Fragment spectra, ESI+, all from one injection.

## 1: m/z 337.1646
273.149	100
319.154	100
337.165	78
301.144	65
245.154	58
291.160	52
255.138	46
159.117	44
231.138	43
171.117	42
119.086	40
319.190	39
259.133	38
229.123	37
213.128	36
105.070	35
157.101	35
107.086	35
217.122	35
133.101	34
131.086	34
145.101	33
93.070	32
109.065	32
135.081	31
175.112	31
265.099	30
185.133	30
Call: Ion formula C18H25O6+; adduct and structure open. Estimated probability 1.00. RT = 6.8 min.
Annotated peaks: m/z 337.165 precursor | m/z 319.154 C18H23O5+ (loss of H2O) | m/z 301.144 C18H21O4+ (loss of 2 H2O) | m/z 291.160 C17H23O4+ (loss of CH2O2) | m/z 273.149 C17H21O3+ (loss of CH2O2 + H2O) | m/z 259.133 C16H19O3+ (loss of C2H6O3) | m/z 255.138 C17H19O2+ (loss of CH6O4) | m/z 245.154 C16H21O2+ (loss of C2H4O4) | m/z 231.138 C15H19O2+ | m/z 229.123 C15H17O2+ | m/z 217.122 C14H17O2+ | m/z 213.128 C15H17O+ | m/z 185.133 C14H17+ | m/z 175.112 C12H15O+ | m/z 171.117 C13H15+ | m/z 159.117 C12H15+ | m/z 157.101 C12H13+ | m/z 135.081 C9H11O+ | m/z 131.086 C10H11+ | m/z 119.086 C9H11+ | m/z 109.065 C7H9O+ | m/z 107.086 C8H11+ | m/z 105.070 C8H9+ | m/z 93.070 C7H9+

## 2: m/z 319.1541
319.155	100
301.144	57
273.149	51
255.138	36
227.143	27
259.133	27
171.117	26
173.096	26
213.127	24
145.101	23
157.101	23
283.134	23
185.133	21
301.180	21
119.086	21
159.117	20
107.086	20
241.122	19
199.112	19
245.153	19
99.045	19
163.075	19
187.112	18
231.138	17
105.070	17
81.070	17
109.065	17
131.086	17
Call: Ion formula C18H23O5+; adduct and structure open. Possibly formed in the source. Estimated probability 1.00. RT = 6.8 min.
Annotated peaks: m/z 319.155 precursor | m/z 301.144 C18H21O4+ (loss of H2O) | m/z 283.134 C18H19O3+ (loss of 2 H2O) | m/z 273.149 C17H21O3+ (loss of CH2O2) | m/z 259.133 C16H19O3+ (loss of C2H4O2) | m/z 255.138 C17H19O2+ (loss of CH2O2 + H2O) | m/z 241.122 C16H17O2+ (loss of C2H6O3) | m/z 231.138 C15H19O2+ (loss of C3H4O3) | m/z 227.143 C16H19O+ (loss of C2H4O4) | m/z 213.127 C15H17O+ | m/z 199.112 C14H15O+ | m/z 187.112 C13H15O+ | m/z 185.133 C14H17+ | m/z 173.096 C12H13O+ | m/z 171.117 C13H15+ | m/z 163.075 C10H11O2+ | m/z 159.117 C12H15+ | m/z 157.101 C12H13+ | m/z 131.086 C10H11+ | m/z 119.086 C9H11+ | m/z 109.065 C7H9O+ | m/z 107.086 C8H11+ | m/z 105.070 C8H9+ | m/z 99.045 C5H7O2+ | m/z 81.070 C6H9+

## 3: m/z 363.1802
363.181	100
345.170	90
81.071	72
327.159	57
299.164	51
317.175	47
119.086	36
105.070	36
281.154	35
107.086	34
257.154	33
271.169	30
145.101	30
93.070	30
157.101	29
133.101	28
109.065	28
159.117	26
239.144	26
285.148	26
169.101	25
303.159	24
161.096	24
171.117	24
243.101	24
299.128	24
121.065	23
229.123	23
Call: Likely formula C20H26O6 ([M+H]+, ion C20H27O6+). Estimated probability 0.91. RT = 6.6 min.
Annotated peaks: m/z 363.181 precursor | m/z 345.170 C20H25O5+ (loss of H2O) | m/z 317.175 C19H25O4+ (loss of CH2O2) | m/z 303.159 C18H23O4+ (loss of C2H4O2) | m/z 299.164 C19H23O3+ (loss of CH2O2 + H2O) | m/z 299.128 C18H19O4+ (loss of C2H8O2) | m/z 281.154 C19H21O2+ (loss of CH6O4) | m/z 271.169 C18H23O2+ (loss of C2H4O4) | m/z 257.154 C17H21O2+ | m/z 239.144 C17H19O+ | m/z 229.123 C15H17O2+ | m/z 171.117 C13H15+ | m/z 169.101 C13H13+ | m/z 161.096 C11H13O+ | m/z 159.117 C12H15+ | m/z 157.101 C12H13+ | m/z 121.065 C8H9O+ | m/z 119.086 C9H11+ | m/z 109.065 C7H9O+ | m/z 107.086 C8H11+ | m/z 105.070 C8H9+ | m/z 93.070 C7H9+ | m/z 81.071 C6H9+

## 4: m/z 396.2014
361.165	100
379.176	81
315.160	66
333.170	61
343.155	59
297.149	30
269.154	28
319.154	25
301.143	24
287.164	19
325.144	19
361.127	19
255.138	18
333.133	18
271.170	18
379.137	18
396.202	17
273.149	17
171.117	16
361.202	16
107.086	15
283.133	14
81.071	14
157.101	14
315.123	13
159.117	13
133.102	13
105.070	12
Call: Likely formula C20H26O7 ([M+NH4]+, ion C20H30NO7+). Estimated probability 0.96. RT = 6.6 min.
Annotated peaks: m/z 396.202 precursor | m/z 379.176 C20H27O7+ (loss of NH3) | m/z 361.165 C20H25O6+ (loss of H2O + NH3) | m/z 343.155 C20H23O5+ (loss of 2 H2O + NH3) | m/z 333.170 C19H25O5+ (loss of CH5NO2) | m/z 325.144 C20H21O4+ (loss of H9NO3) | m/z 319.154 C18H23O5+ (loss of C2H7NO2) | m/z 315.160 C19H23O4+ (loss of CH7NO3) | m/z 315.123 C18H19O5+ (loss of C2H11NO2) | m/z 301.143 C18H21O4+ (loss of C2H9NO3) | m/z 297.149 C19H21O3+ (loss of CH9NO4) | m/z 287.164 C18H23O3+ | m/z 283.133 C18H19O3+ | m/z 273.149 C17H21O3+ | m/z 271.170 C18H23O2+ | m/z 269.154 C18H21O2+ | m/z 255.138 C17H19O2+ | m/z 171.117 C13H15+ | m/z 159.117 C12H15+ | m/z 157.101 C12H13+ | m/z 107.086 C8H11+ | m/z 105.070 C8H9+ | m/z 81.071 C6H9+

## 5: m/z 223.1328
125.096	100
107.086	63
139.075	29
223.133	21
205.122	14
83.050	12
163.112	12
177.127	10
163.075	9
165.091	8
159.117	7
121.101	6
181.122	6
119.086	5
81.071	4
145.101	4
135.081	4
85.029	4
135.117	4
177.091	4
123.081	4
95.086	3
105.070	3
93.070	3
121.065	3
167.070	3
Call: Ion formula C13H19O3+; adduct and structure open. Estimated probability 1.00. RT = 6.6 min.
Annotated peaks: m/z 223.133 precursor | m/z 205.122 C13H17O2+ (loss of H2O) | m/z 181.122 C11H17O2+ (loss of C2H2O) | m/z 177.127 C12H17O+ (loss of CH2O2) | m/z 165.091 C10H13O2+ (loss of C3H6O) | m/z 163.112 C11H15O+ (loss of C2H4O2) | m/z 163.075 C10H11O2+ (loss of C3H8O) | m/z 159.117 C12H15+ (loss of CH2O2 + H2O) | m/z 139.075 C8H11O2+ (loss of C5H8O) | m/z 135.081 C9H11O+ (loss of C4H8O2) | m/z 125.096 C8H13O+ (loss of C5H6O2) | m/z 119.086 C9H11+ | m/z 107.086 C8H11+ | m/z 85.029 C4H5O2+ | m/z 83.050 C5H7O+ | m/z 81.071 C6H9+

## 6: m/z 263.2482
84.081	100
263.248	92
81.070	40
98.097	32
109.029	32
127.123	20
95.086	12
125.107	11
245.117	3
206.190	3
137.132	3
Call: Ion formula C17H31N2+; adduct and structure open. Estimated probability 0.99. RT = 6.6 min.
Annotated peaks: m/z 263.248 precursor | m/z 127.123 C7H15N2+ | m/z 125.107 C7H13N2+ | m/z 98.097 C6H12N+ | m/z 95.086 C7H11+ | m/z 84.081 C5H10N+ | m/z 81.070 C6H9+

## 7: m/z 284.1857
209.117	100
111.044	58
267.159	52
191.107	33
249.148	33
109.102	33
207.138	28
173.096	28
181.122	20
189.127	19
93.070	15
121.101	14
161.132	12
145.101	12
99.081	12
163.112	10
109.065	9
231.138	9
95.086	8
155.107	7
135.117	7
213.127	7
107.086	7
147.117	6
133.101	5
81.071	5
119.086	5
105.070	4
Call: Ion formula C15H26NO4+; adduct and structure open. Estimated probability 1.00. RT = 6.8 min.
Annotated peaks: m/z 267.159 C15H23O4+ (loss of NH3) | m/z 249.148 C15H21O3+ (loss of H2O + NH3) | m/z 231.138 C15H19O2+ (loss of 2 H2O + NH3) | m/z 213.127 C15H17O+ (loss of H9NO3) | m/z 209.117 C12H17O3+ (loss of C3H9NO) | m/z 207.138 C13H19O2+ (loss of C2H7NO2) | m/z 191.107 C12H15O2+ (loss of C3H11NO2) | m/z 189.127 C13H17O+ (loss of C2H9NO3) | m/z 181.122 C11H17O2+ | m/z 173.096 C12H13O+ | m/z 163.112 C11H15O+ | m/z 161.132 C12H17+ | m/z 155.107 C9H15O2+ | m/z 147.117 C11H15+ | m/z 135.117 C10H15+ | m/z 119.086 C9H11+ | m/z 111.044 C6H7O2+ | m/z 109.102 C8H13+ | m/z 109.065 C7H9O+ | m/z 107.086 C8H11+ | m/z 105.070 C8H9+ | m/z 99.081 C6H11O+ | m/z 95.086 C7H11+ | m/z 93.070 C7H9+ | m/z 81.071 C6H9+

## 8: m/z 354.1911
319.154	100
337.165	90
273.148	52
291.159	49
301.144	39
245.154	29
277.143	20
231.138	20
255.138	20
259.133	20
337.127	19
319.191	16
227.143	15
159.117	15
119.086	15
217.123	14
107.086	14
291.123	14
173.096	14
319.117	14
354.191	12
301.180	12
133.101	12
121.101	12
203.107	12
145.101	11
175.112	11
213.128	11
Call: Likely formula C18H24O6 ([M+NH4]+, ion C18H28NO6+). Estimated probability 0.99. RT = 6.7 min.
Annotated peaks: m/z 354.191 precursor | m/z 337.165 C18H25O6+ (loss of NH3) | m/z 319.154 C18H23O5+ (loss of H2O + NH3) | m/z 301.144 C18H21O4+ (loss of 2 H2O + NH3) | m/z 291.159 C17H23O4+ (loss of CH5NO2) | m/z 291.123 C16H19O5+ (loss of C2H9NO) | m/z 277.143 C16H21O4+ (loss of C2H7NO2) | m/z 273.148 C17H21O3+ (loss of CH7NO3) | m/z 259.133 C16H19O3+ (loss of C2H9NO3) | m/z 255.138 C17H19O2+ (loss of CH9NO4) | m/z 245.154 C16H21O2+ | m/z 231.138 C15H19O2+ | m/z 227.143 C16H19O+ | m/z 217.123 C14H17O2+ | m/z 213.128 C15H17O+ | m/z 203.107 C13H15O2+ | m/z 175.112 C12H15O+ | m/z 173.096 C12H13O+ | m/z 159.117 C12H15+ | m/z 119.086 C9H11+ | m/z 107.086 C8H11+

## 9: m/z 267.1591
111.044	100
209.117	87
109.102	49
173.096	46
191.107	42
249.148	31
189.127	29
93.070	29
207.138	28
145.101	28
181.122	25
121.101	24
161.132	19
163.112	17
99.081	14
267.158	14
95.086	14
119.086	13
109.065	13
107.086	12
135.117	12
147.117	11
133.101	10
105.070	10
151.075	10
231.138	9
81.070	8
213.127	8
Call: Ion formula C15H23O4+; adduct and structure open. Estimated probability 1.00. RT = 6.6 min.
Annotated peaks: m/z 267.158 precursor | m/z 249.148 C15H21O3+ (loss of H2O) | m/z 231.138 C15H19O2+ (loss of 2 H2O) | m/z 213.127 C15H17O+ (loss of 3 H2O) | m/z 209.117 C12H17O3+ (loss of C3H6O) | m/z 207.138 C13H19O2+ (loss of C2H4O2) | m/z 191.107 C12H15O2+ (loss of C3H8O2) | m/z 189.127 C13H17O+ (loss of C2H6O3) | m/z 181.122 C11H17O2+ (loss of C4H6O2) | m/z 173.096 C12H13O+ (loss of C3H10O3) | m/z 163.112 C11H15O+ | m/z 161.132 C12H17+ | m/z 151.075 C9H11O2+ | m/z 147.117 C11H15+ | m/z 135.117 C10H15+ | m/z 119.086 C9H11+ | m/z 111.044 C6H7O2+ | m/z 109.102 C8H13+ | m/z 109.065 C7H9O+ | m/z 107.086 C8H11+ | m/z 105.070 C8H9+ | m/z 99.081 C6H11O+ | m/z 95.086 C7H11+ | m/z 93.070 C7H9+ | m/z 81.070 C6H9+

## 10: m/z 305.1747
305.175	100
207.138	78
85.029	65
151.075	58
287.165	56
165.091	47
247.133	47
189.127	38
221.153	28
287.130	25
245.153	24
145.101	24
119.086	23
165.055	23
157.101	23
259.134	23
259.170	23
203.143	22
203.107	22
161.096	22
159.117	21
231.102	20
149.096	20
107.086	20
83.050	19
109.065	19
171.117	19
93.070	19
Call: Ion formula C18H25O4+; adduct and structure open. Estimated probability 1.00. RT = 6.7 min.
Annotated peaks: m/z 305.175 precursor | m/z 287.165 C18H23O3+ (loss of H2O) | m/z 259.170 C17H23O2+ (loss of CH2O2) | m/z 259.134 C16H19O3+ (loss of C2H6O) | m/z 247.133 C15H19O3+ (loss of C3H6O) | m/z 231.102 C14H15O3+ (loss of C4H10O) | m/z 221.153 C14H21O2+ (loss of C4H4O2) | m/z 207.138 C13H19O2+ (loss of C5H6O2) | m/z 203.143 C14H19O+ | m/z 203.107 C13H15O2+ | m/z 189.127 C13H17O+ | m/z 171.117 C13H15+ | m/z 165.091 C10H13O2+ | m/z 165.055 C9H9O3+ | m/z 161.096 C11H13O+ | m/z 159.117 C12H15+ | m/z 157.101 C12H13+ | m/z 151.075 C9H11O2+ | m/z 149.096 C10H13O+ | m/z 119.086 C9H11+ | m/z 109.065 C7H9O+ | m/z 107.086 C8H11+ | m/z 93.070 C7H9+ | m/z 85.029 C4H5O2+ | m/z 83.050 C5H7O+

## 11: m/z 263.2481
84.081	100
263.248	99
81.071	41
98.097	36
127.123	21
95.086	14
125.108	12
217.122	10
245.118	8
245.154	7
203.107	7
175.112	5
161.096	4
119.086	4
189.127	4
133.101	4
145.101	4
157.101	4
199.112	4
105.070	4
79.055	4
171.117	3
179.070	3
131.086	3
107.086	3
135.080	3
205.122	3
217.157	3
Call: Ion formula C17H31N2+; adduct and structure open. Estimated probability 0.99. RT = 6.7 min.
Annotated peaks: m/z 263.248 precursor | m/z 127.123 C7H15N2+ | m/z 125.108 C7H13N2+ | m/z 119.086 C9H11+ | m/z 98.097 C6H12N+ | m/z 95.086 C7H11+ | m/z 84.081 C5H10N+ | m/z 81.071 C6H9+

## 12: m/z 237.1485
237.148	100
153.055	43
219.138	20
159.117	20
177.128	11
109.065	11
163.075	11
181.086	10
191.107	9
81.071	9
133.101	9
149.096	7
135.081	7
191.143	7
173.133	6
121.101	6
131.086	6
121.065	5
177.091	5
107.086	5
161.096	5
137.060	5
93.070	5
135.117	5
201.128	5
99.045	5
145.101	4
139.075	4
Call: Likely formula C14H20O3 ([M+H]+, ion C14H21O3+). Estimated probability 0.88. RT = 6.7 min.
Annotated peaks: m/z 237.148 precursor | m/z 219.138 C14H19O2+ (loss of H2O) | m/z 201.128 C14H17O+ (loss of 2 H2O) | m/z 191.143 C13H19O+ (loss of CH2O2) | m/z 191.107 C12H15O2+ (loss of C2H6O) | m/z 181.086 C10H13O3+ (loss of C4H8) | m/z 177.128 C12H17O+ (loss of C2H4O2) | m/z 177.091 C11H13O2+ (loss of C3H8O) | m/z 173.133 C13H17+ (loss of CH2O2 + H2O) | m/z 163.075 C10H11O2+ (loss of C4H10O) | m/z 161.096 C11H13O+ (loss of C3H8O2) | m/z 159.117 C12H15+ (loss of C2H6O3) | m/z 153.055 C8H9O3+ (loss of C6H12) | m/z 149.096 C10H13O+ (loss of C4H8O2) | m/z 139.075 C8H11O2+ (loss of C6H10O) | m/z 137.060 C8H9O2+ | m/z 135.117 C10H15+ | m/z 135.081 C9H11O+ | m/z 131.086 C10H11+ | m/z 121.065 C8H9O+ | m/z 109.065 C7H9O+ | m/z 107.086 C8H11+ | m/z 99.045 C5H7O2+ | m/z 93.070 C7H9+ | m/z 81.071 C6H9+

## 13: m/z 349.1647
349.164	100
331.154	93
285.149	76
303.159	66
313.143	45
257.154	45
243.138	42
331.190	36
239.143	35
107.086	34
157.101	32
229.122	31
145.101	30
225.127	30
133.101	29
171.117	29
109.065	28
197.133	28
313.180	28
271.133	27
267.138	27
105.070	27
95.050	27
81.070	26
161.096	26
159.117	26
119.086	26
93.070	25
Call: Ion formula C19H25O6+; adduct and structure open. Estimated probability 1.00. RT = 6.6 min.
Annotated peaks: m/z 349.164 precursor | m/z 331.154 C19H23O5+ (loss of H2O) | m/z 303.159 C18H23O4+ (loss of CH2O2) | m/z 285.149 C18H21O3+ (loss of CH2O2 + H2O) | m/z 271.133 C17H19O3+ (loss of C2H6O3) | m/z 267.138 C18H19O2+ (loss of CH6O4) | m/z 257.154 C17H21O2+ (loss of C2H4O4) | m/z 243.138 C16H19O2+ | m/z 229.122 C15H17O2+ | m/z 225.127 C16H17O+ | m/z 197.133 C15H17+ | m/z 171.117 C13H15+ | m/z 161.096 C11H13O+ | m/z 159.117 C12H15+ | m/z 157.101 C12H13+ | m/z 119.086 C9H11+ | m/z 109.065 C7H9O+ | m/z 107.086 C8H11+ | m/z 105.070 C8H9+ | m/z 95.050 C6H7O+ | m/z 93.070 C7H9+ | m/z 81.070 C6H9+

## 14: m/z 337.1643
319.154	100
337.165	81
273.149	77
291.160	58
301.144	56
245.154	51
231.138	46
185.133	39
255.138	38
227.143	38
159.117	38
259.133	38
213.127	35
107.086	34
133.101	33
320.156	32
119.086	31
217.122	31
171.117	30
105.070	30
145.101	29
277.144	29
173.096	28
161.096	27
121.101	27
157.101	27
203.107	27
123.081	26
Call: Ion formula C18H25O6+; adduct and structure open. Estimated probability 1.00. RT = 6.7 min.
Annotated peaks: m/z 337.165 precursor | m/z 319.154 C18H23O5+ (loss of H2O) | m/z 301.144 C18H21O4+ (loss of 2 H2O) | m/z 291.160 C17H23O4+ (loss of CH2O2) | m/z 277.144 C16H21O4+ (loss of C2H4O2) | m/z 273.149 C17H21O3+ (loss of CH2O2 + H2O) | m/z 259.133 C16H19O3+ (loss of C2H6O3) | m/z 255.138 C17H19O2+ (loss of CH6O4) | m/z 245.154 C16H21O2+ (loss of C2H4O4) | m/z 231.138 C15H19O2+ | m/z 227.143 C16H19O+ | m/z 217.122 C14H17O2+ | m/z 213.127 C15H17O+ | m/z 203.107 C13H15O2+ | m/z 185.133 C14H17+ | m/z 173.096 C12H13O+ | m/z 171.117 C13H15+ | m/z 161.096 C11H13O+ | m/z 159.117 C12H15+ | m/z 157.101 C12H13+ | m/z 123.081 C8H11O+ | m/z 119.086 C9H11+ | m/z 107.086 C8H11+ | m/z 105.070 C8H9+

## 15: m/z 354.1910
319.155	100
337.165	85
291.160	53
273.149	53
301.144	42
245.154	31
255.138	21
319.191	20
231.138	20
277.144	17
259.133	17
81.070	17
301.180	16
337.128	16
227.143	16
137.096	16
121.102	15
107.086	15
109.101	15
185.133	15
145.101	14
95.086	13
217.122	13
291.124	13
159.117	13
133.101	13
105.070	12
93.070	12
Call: Likely formula C18H24O6 ([M+NH4]+, ion C18H28NO6+). Estimated probability 0.97. RT = 6.8 min.
Annotated peaks: m/z 337.165 C18H25O6+ (loss of NH3) | m/z 319.155 C18H23O5+ (loss of H2O + NH3) | m/z 301.144 C18H21O4+ (loss of 2 H2O + NH3) | m/z 291.160 C17H23O4+ (loss of CH5NO2) | m/z 291.124 C16H19O5+ (loss of C2H9NO) | m/z 277.144 C16H21O4+ (loss of C2H7NO2) | m/z 273.149 C17H21O3+ (loss of CH7NO3) | m/z 259.133 C16H19O3+ (loss of C2H9NO3) | m/z 255.138 C17H19O2+ (loss of CH9NO4) | m/z 245.154 C16H21O2+ | m/z 231.138 C15H19O2+ | m/z 227.143 C16H19O+ | m/z 217.122 C14H17O2+ | m/z 185.133 C14H17+ | m/z 159.117 C12H15+ | m/z 137.096 C9H13O+ | m/z 109.101 C8H13+ | m/z 107.086 C8H11+ | m/z 105.070 C8H9+ | m/z 95.086 C7H11+ | m/z 93.070 C7H9+ | m/z 81.070 C6H9+

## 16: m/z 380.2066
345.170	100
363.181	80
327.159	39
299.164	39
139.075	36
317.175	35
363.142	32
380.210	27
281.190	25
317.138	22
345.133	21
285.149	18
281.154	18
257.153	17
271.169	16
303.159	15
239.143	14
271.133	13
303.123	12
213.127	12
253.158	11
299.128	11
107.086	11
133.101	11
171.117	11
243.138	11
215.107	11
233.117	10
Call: Likely formula C20H26O6 ([M+NH4]+, ion C20H30NO6+). Estimated probability 0.96. RT = 6.8 min.
Annotated peaks: m/z 380.210 precursor | m/z 363.181 C20H27O6+ (loss of NH3) | m/z 345.170 C20H25O5+ (loss of H2O + NH3) | m/z 327.159 C20H23O4+ (loss of 2 H2O + NH3) | m/z 317.175 C19H25O4+ (loss of CH5NO2) | m/z 317.138 C18H21O5+ (loss of C2H9NO) | m/z 303.159 C18H23O4+ (loss of C2H7NO2) | m/z 303.123 C17H19O5+ (loss of C3H11NO) | m/z 299.164 C19H23O3+ (loss of CH7NO3) | m/z 299.128 C18H19O4+ (loss of C2H11NO2) | m/z 285.149 C18H21O3+ (loss of C2H9NO3) | m/z 281.154 C19H21O2+ (loss of CH9NO4) | m/z 271.169 C18H23O2+ | m/z 271.133 C17H19O3+ | m/z 257.153 C17H21O2+ | m/z 243.138 C16H19O2+ | m/z 239.143 C17H19O+ | m/z 215.107 C14H15O2+ | m/z 213.127 C15H17O+ | m/z 171.117 C13H15+ | m/z 139.075 C8H11O2+ | m/z 107.086 C8H11+

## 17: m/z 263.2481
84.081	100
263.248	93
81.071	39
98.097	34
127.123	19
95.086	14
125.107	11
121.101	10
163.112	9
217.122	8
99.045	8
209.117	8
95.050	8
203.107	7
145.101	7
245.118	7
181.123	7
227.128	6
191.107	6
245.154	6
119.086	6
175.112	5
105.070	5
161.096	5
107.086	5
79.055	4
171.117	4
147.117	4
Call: Ion formula C17H31N2+; adduct and structure open. Estimated probability 0.99. RT = 6.8 min.
Annotated peaks: m/z 263.248 precursor | m/z 127.123 C7H15N2+ | m/z 125.107 C7H13N2+ | m/z 119.086 C9H11+ | m/z 107.086 C8H11+ | m/z 105.070 C8H9+ | m/z 98.097 C6H12N+ | m/z 95.086 C7H11+ | m/z 84.081 C5H10N+ | m/z 81.071 C6H9+ | m/z 79.055 C6H7+

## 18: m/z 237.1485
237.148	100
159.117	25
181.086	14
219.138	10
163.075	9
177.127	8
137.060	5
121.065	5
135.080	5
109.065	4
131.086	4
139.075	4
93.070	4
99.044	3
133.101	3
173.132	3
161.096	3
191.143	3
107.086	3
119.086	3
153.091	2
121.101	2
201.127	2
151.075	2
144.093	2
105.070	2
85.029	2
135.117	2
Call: Likely formula C14H20O3 ([M+H]+, ion C14H21O3+). Estimated probability 0.90. RT = 6.6 min.
Annotated peaks: m/z 237.148 precursor | m/z 219.138 C14H19O2+ (loss of H2O) | m/z 201.127 C14H17O+ (loss of 2 H2O) | m/z 191.143 C13H19O+ (loss of CH2O2) | m/z 181.086 C10H13O3+ (loss of C4H8) | m/z 177.127 C12H17O+ (loss of C2H4O2) | m/z 173.132 C13H17+ (loss of CH2O2 + H2O) | m/z 163.075 C10H11O2+ (loss of C4H10O) | m/z 161.096 C11H13O+ (loss of C3H8O2) | m/z 159.117 C12H15+ (loss of C2H6O3) | m/z 153.091 C9H13O2+ (loss of C5H8O) | m/z 151.075 C9H11O2+ (loss of C5H10O) | m/z 139.075 C8H11O2+ (loss of C6H10O) | m/z 137.060 C8H9O2+ | m/z 135.117 C10H15+ | m/z 135.080 C9H11O+ | m/z 131.086 C10H11+ | m/z 121.065 C8H9O+ | m/z 119.086 C9H11+ | m/z 109.065 C7H9O+ | m/z 107.086 C8H11+ | m/z 105.070 C8H9+ | m/z 99.044 C5H7O2+ | m/z 93.070 C7H9+ | m/z 85.029 C4H5O2+

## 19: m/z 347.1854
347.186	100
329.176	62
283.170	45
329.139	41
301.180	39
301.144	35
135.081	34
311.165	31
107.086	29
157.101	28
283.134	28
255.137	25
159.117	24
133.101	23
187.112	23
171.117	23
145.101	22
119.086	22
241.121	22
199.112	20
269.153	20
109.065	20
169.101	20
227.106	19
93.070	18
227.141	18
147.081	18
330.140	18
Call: Ion formula C20H27O5+; adduct and structure open. Estimated probability 1.00. RT = 6.8 min.
Annotated peaks: m/z 347.186 precursor | m/z 329.176 C20H25O4+ (loss of H2O) | m/z 311.165 C20H23O3+ (loss of 2 H2O) | m/z 301.180 C19H25O3+ (loss of CH2O2) | m/z 301.144 C18H21O4+ (loss of C2H6O) | m/z 283.170 C19H23O2+ (loss of CH2O2 + H2O) | m/z 283.134 C18H19O3+ (loss of C2H8O2) | m/z 199.112 C14H15O+ | m/z 187.112 C13H15O+ | m/z 171.117 C13H15+ | m/z 169.101 C13H13+ | m/z 159.117 C12H15+ | m/z 157.101 C12H13+ | m/z 147.081 C10H11O+ | m/z 135.081 C9H11O+ | m/z 119.086 C9H11+ | m/z 109.065 C7H9O+ | m/z 107.086 C8H11+ | m/z 93.070 C7H9+

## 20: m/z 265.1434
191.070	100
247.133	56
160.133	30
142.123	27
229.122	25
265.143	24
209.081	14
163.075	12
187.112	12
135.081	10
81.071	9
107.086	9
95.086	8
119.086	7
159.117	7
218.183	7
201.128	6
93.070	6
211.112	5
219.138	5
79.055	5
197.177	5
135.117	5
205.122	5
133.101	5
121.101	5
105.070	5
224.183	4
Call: Ion formula C15H21O4+; adduct and structure open. Estimated probability 1.00. RT = 6.8 min.
Annotated peaks: m/z 265.143 precursor | m/z 247.133 C15H19O3+ (loss of H2O) | m/z 229.122 C15H17O2+ (loss of 2 H2O) | m/z 219.138 C14H19O2+ (loss of CH2O2) | m/z 211.112 C15H15O+ (loss of 3 H2O) | m/z 209.081 C11H13O4+ (loss of C4H8) | m/z 205.122 C13H17O2+ (loss of C2H4O2) | m/z 201.128 C14H17O+ (loss of CH2O2 + H2O) | m/z 191.070 C11H11O3+ (loss of C4H10O) | m/z 187.112 C13H15O+ (loss of C2H6O3) | m/z 163.075 C10H11O2+ | m/z 159.117 C12H15+ | m/z 135.117 C10H15+ | m/z 135.081 C9H11O+ | m/z 119.086 C9H11+ | m/z 107.086 C8H11+ | m/z 105.070 C8H9+ | m/z 95.086 C7H11+ | m/z 93.070 C7H9+ | m/z 81.071 C6H9+ | m/z 79.055 C6H7+

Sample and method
Source given for the study: environmental samples
Instrument: Q Exactive
Preparation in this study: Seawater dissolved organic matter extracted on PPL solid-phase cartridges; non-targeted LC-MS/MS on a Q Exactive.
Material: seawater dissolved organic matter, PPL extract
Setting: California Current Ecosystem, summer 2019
Extract: PPL solid-phase extraction
Study: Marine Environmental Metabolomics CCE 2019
